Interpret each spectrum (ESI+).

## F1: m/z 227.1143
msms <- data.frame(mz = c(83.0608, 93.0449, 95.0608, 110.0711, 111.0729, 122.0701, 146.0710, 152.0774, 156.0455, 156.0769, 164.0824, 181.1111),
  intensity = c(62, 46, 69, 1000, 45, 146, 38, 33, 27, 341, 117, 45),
  assignment = c("C4H7N2+", "C5H5N2+", "C5H7N2+", "C5H8N3+ histidine immonium", NA, "C6H8N3+", "C8H8N3+ (CH7NO3 lost)", NA, NA, "C6H10N3O2+ (C3H5NO lost)", "C8H10N3O+ (CH5NO2 lost)", NA))
-> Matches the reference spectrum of Carnosine. Formula C9H14N4O3, ion [M+H]+, structure OC(CCN)=NC(Cc1cnc[nH]1)C(=O)O. Retention 13 s.

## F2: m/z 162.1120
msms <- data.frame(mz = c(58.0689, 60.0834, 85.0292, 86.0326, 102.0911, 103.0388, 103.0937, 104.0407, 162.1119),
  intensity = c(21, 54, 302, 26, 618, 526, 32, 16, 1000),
  assignment = c(NA, NA, "C4H5O2+ (C3H11NO lost)", NA, "C5H12NO+ (C2H4O2 lost)", "C4H7O3+ (C3H9N lost)", NA, NA, "C7H16NO3+ precursor"))
-> Composition C7H16NO3+; not identified further. Confidence 1.00. Retention 14 s.

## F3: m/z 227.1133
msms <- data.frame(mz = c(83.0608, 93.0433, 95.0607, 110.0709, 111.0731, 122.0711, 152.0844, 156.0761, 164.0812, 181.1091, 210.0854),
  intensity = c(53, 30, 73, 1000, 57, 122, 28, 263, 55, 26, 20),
  assignment = c("C4H7N2+", NA, "C5H7N2+", "C5H8N3+ histidine immonium", NA, "C6H8N3+", NA, "C6H10N3O2+ (C3H5NO lost)", "C8H10N3O+ (CH5NO2 lost)", NA, NA))
-> Carnosine, C9H14N4O3, [M+H]+, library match (level 2). SMILES NCCC(O)=NC(Cc1cnc[nH]1)C(=O)O. Retention 14 s.

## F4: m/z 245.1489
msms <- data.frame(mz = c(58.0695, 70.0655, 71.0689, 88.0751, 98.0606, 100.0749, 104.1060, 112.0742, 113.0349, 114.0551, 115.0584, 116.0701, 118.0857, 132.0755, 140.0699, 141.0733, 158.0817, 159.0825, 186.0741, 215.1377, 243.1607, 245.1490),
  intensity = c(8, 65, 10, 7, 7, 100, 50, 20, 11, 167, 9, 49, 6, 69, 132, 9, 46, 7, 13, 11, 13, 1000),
  assignment = c(NA, "C4H8N+", NA, "C4H10NO+", "C5H8NO+", "C5H10NO+", "C5H14NO+", NA, "C4H5N2O2+", "C5H8NO2+", NA, "C5H10NO2+", NA, NA, "C7H10NO2+", NA, "C7H12NO3+ (C4H9NO lost)", NA, NA, "C10H19N2O3+ (CH2O lost)", NA, "C11H21N2O4+ precursor"))
-> Likely formula C11H21N2O4 ([M]+, ion C11H21N2O4+). Confidence 0.91. Retention 17 s.
Ranked candidates for C11H21N2O4 [M]+: C[N+](C)(C)C(CO)C(=O)N1CCCC1C(=O)O (in silico) (0.18); none of these (0.82)

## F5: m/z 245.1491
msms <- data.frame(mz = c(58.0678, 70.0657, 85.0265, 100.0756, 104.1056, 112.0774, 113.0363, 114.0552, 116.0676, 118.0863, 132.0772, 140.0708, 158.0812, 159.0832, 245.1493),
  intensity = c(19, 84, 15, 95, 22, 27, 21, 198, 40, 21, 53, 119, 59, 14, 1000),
  assignment = c(NA, "C4H8N+", NA, "C5H10NO+", NA, NA, NA, "C5H8NO2+", NA, "C5H12NO2+", NA, "C7H10NO2+", "C7H12NO3+ (C4H9NO lost)", NA, "C11H21N2O4+ precursor"))
-> Likely formula C11H21N2O4 ([M]+, ion C11H21N2O4+). Confidence 0.90. Retention 18 s.
Ranked candidates for C11H21N2O4 [M]+: C[N+](C)(C)C(CO)C(=O)N1CCCC1C(=O)O (in silico) (0.18); none of these (0.82)

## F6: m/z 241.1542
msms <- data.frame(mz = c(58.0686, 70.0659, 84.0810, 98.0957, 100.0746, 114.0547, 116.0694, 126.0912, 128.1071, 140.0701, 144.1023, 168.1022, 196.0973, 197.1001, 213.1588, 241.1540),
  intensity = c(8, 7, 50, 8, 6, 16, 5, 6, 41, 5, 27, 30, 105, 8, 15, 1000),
  assignment = c(NA, "C4H8N+", "C5H10N+", "C6H12N+", "C5H10NO+", "C5H8NO2+", "C5H10NO2+", "C7H12NO+", "C7H14NO+", "C7H10NO2+", "C7H14NO2+ (C5H7NO lost)", "C9H14NO2+ (C3H7NO lost)", "C10H14NO3+ (C2H7N lost)", NA, "C11H21N2O2+ (CO lost)", "C12H21N2O3+ precursor"))
-> Composition C12H21N2O3+; not identified further. Confidence 0.95. Retention 23 s.

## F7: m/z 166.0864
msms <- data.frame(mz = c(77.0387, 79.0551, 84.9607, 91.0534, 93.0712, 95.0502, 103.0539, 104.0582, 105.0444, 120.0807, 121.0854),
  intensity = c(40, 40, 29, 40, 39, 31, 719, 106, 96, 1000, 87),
  assignment = c(NA, NA, NA, "C7H7+ benzyl/tropylium", NA, NA, "C8H7+ (CH5NO2 lost)", NA, NA, "C8H10N+ phenylalanine immonium", NA))
-> C9H11NO2, seen as [M+H]+. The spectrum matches Phenylalanine, NC(Cc1ccccc1)C(=O)O (MSI level 2). Retention 29 s.

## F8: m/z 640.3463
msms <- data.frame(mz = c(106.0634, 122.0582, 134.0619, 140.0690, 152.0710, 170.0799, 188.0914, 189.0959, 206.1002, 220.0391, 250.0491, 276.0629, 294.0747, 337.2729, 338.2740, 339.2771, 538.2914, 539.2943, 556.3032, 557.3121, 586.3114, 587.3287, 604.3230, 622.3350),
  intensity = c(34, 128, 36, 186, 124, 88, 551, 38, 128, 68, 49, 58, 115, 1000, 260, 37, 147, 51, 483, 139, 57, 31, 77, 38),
  assignment = c(NA, NA, NA, NA, "C8H10NO2+", "C8H12NO3+", "C8H14NO4+", NA, NA, NA, "C15H8NO3+", "C10H15NO6P+", "C17H12NO4+", "C21H37O3+", NA, NA, "C28H45NO7P+", NA, "C28H47NO8P+ (CH8O4 lost)", "C28H48NO8P+•", "C29H49NO9P+ (3 H2O lost)", NA, "C29H51NO10P+ (2 H2O lost)", NA))
-> Likely formula C29H54NO12P ([M+H]+, ion C29H55NO12P+). Confidence 0.98. Retention 399 s.
Ranked candidates for C29H54NO12P [M+H]+: CCCCCC=CCC=CCCCCCCCC(=O)OCC(O)COP(=O)(O)OCCNCC1(O)OCC(O)C(O)C1O (0.44); CCCCCC=CCC=CCCCCCCCC(=O)OC(CO)COP(=O)(O)OCCNCC1(O)OCC(O)C(O)C1O (0.27); Hexosyl LPE 18:2, CCCCCC=CCC=CCCCCCCCC(=O)OC(CO)COP(=O)(O)OCCNC1OC(CO)C(O)C(O)C1O (0.06); none of these (0.23)

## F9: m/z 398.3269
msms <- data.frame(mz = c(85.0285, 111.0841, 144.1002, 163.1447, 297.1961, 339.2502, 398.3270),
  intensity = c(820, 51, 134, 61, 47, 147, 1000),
  assignment = c("C4H5O2+", NA, NA, NA, NA, NA, "C23H44NO4+ precursor"))
-> CAR 16:1, C23H43NO4, [M+H]+; acylcarnitine by its class-specific fragments. Retention 417 s.

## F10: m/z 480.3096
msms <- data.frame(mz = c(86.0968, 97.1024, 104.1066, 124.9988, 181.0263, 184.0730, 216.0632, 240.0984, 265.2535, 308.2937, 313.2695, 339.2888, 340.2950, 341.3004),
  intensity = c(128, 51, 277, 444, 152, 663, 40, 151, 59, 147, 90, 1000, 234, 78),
  assignment = c("C5H12N+", NA, "C5H14NO+", "C2H6O4P+", "C5H10O5P+", "C5H15NO4P+", NA, "C8H19NO5P+", NA, "C20H38NO+", NA, "C21H39O3+", NA, NA))
-> Composition C23H47NO7P+; not identified further. Confidence 1.00. Retention 428 s.

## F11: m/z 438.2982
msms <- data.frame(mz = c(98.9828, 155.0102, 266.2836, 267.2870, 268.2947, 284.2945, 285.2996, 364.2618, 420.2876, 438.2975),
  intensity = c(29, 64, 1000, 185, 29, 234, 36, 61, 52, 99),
  assignment = c(NA, "C3H8O5P+", "C18H36N+", NA, NA, "C18H38NO+", NA, "C18H39NO4P+ (C3H6O2 lost)", "C21H43NO5P+ (H2O lost)", "C21H45NO6P+ precursor"))
-> Lipid LPE O-16:1 (C21H44NO6P, [M+H]+), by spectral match. Retention 430 s.

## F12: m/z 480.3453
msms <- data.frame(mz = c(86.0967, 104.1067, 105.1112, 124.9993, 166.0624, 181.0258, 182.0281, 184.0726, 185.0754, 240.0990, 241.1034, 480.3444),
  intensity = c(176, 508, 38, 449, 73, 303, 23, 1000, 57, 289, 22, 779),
  assignment = c("C5H12N+", "C5H14NO+", NA, "C2H6O4P+", "C5H13NO3P+", "C5H10O5P+", NA, "C5H15NO4P+", NA, "C8H19NO5P+", NA, "C24H51NO6P+ precursor"))
-> Composition C24H51NO6P+; not identified further. Confidence 1.00. Retention 433 s.

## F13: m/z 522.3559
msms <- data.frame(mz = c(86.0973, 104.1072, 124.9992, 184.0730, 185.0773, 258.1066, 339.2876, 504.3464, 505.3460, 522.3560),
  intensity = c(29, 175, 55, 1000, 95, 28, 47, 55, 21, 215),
  assignment = c(NA, "C5H14NO+", "C2H6O4P+", "C5H15NO4P+", NA, NA, "C21H39O3+", NA, NA, "C26H53NO7P+ precursor"))
-> Lipid: LPC 18:1 (C26H52NO7P, [M+H]+). The chain is known only by its carbons and double bonds. Retention 434 s.

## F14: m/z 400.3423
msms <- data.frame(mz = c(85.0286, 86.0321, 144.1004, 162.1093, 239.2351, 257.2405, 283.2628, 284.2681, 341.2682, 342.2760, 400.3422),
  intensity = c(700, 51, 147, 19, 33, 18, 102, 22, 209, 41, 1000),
  assignment = c("C4H5O2+", NA, NA, NA, "C16H31O+", NA, "C18H35O2+", NA, "C20H37O4+ (C3H9N lost)", NA, "C23H46NO4+ precursor"))
-> [M+H]+ of CAR 16:0, C23H45NO4 (rule-based lipid annotation). Branching and the place of the chain on the backbone are not determined. Retention 443 s.

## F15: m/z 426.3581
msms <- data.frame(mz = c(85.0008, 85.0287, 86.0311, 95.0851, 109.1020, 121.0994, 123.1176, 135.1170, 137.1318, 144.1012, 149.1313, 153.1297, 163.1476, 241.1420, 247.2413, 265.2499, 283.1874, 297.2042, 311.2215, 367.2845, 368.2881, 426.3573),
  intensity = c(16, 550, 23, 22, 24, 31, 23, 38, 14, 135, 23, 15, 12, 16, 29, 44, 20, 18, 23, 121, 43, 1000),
  assignment = c(NA, "C4H5O2+", NA, "C7H11+", NA, NA, NA, "C10H15+", NA, "C7H14NO2+", NA, NA, NA, "C13H21O4+", "C18H31+", NA, NA, NA, "C18H31O4+", "C22H39O4+ (C3H9N lost)", NA, "C25H48NO4+ precursor"))
-> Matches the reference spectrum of CAR 18:1: C25H47NO4, ion [M+H]+. Retention 453 s.

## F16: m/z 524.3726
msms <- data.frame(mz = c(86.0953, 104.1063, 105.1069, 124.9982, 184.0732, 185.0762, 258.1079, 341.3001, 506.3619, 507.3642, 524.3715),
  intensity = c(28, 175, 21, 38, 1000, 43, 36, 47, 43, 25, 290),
  assignment = c(NA, "C5H14NO+", NA, NA, "C5H15NO4P+", NA, NA, NA, NA, NA, "C26H55NO7P+ precursor"))
-> Level 3: LPC 18:0 | C26H54NO7P | [M+H]+. Retention 458 s.

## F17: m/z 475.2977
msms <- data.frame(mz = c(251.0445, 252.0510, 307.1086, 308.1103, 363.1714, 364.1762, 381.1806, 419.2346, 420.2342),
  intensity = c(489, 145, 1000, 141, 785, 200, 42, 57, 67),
  assignment = c(NA, NA, "C16H20O4P+", NA, "C20H28O4P+", NA, NA, "C24H36O4P+ (C4H8 lost)", NA))
-> Likely formula C28H43O4P ([M+H]+, ion C28H44O4P+). Confidence 0.90. Retention 497 s.
Ranked candidates for C28H43O4P [M+H]+: bis(2,4-ditert-butylphenyl) hydrogen phosphate, CC(C)(C)c1ccc(OP(=O)(O)Oc2ccc(C(C)(C)C)cc2C(C)(C)C)c(C(C)(C)C)c1 (0.30); bis(2,6-ditert-butylphenyl) hydrogen phosphate, CC(C)(C)c1cccc(C(C)(C)C)c1OP(=O)(O)Oc1c(C(C)(C)C)cccc1C(C)(C)C (0.07); CC(C)(C)CC(C)(C)c1ccc(OP(=O)(O)Oc2ccc(C(C)(C)CC(C)(C)C)cc2)cc1 (0.04); bis(3,5-ditert-butylphenyl) hydrogen phosphate, CC(C)(C)c1cc(OP(=O)(O)Oc2cc(C(C)(C)C)cc(C(C)(C)C)c2)cc(C(C)(C)C)c1 (0.03); none of these (0.56)

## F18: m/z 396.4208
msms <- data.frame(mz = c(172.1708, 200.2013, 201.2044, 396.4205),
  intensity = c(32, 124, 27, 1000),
  assignment = c(NA, "C12H26NO+", NA, "C26H54NO+ precursor"))
-> Composition C26H54NO+; not identified further. Confidence 0.97. Retention 650 s.
Ranked candidates for C26H53NO [M+H]+: N-tetradecyldodecanamide, CCCCCCCCCCCCCCNC(=O)CCCCCCCCCCC (0.43); N-butyl-N-(3,6-diethyl-3,6-dimethyloctan-4-yl)octanamide, CCCCCCCC(=O)N(CCCC)C(CC(C)(CC)CC)C(C)(CC)CC (0.09); N-decyl-N-(3,6-diethyl-3,6-dimethyloctan-4-yl)acetamide, CCCCCCCCCCN(C(C)=O)C(CC(C)(CC)CC)C(C)(CC)CC (0.06); none of these (0.42)

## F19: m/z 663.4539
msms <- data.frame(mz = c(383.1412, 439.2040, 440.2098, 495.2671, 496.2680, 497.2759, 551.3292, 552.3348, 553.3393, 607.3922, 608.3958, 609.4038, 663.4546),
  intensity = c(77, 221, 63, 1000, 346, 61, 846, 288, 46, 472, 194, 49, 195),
  assignment = c("C22H24O4P+", "C26H32O4P+", NA, NA, NA, NA, "C34H48O4P+", NA, NA, "C38H56O4P+ (C4H8 lost)", NA, "C38H58O4P+ (C4H6 lost)", "C42H64O4P+ precursor"))
-> [M+H]+, C42H63O4P, CC(C)(C)c1ccc(OP(=O)(Oc2ccc(C(C)(C)C)cc2C(C)(C)C)Oc2ccc(C(C)(C)C)cc2C(C)(C)C)c(C(C)(C)C)c1, Tris(2,4-di-tert-butylphenyl)phosphate [level 2]. Retention 710 s.

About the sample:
Source given for the study: food metagenome
Mass spectrometer: maXis
This injection: method: C18 reverse phase UHPLC, ESI positive, Bruker maXis impact HD; extract: ethanol-water (19:1); setting: solid material, frozen; material: Horse
Project: GFOP - Food - Beverage - Data set 1
MassIVE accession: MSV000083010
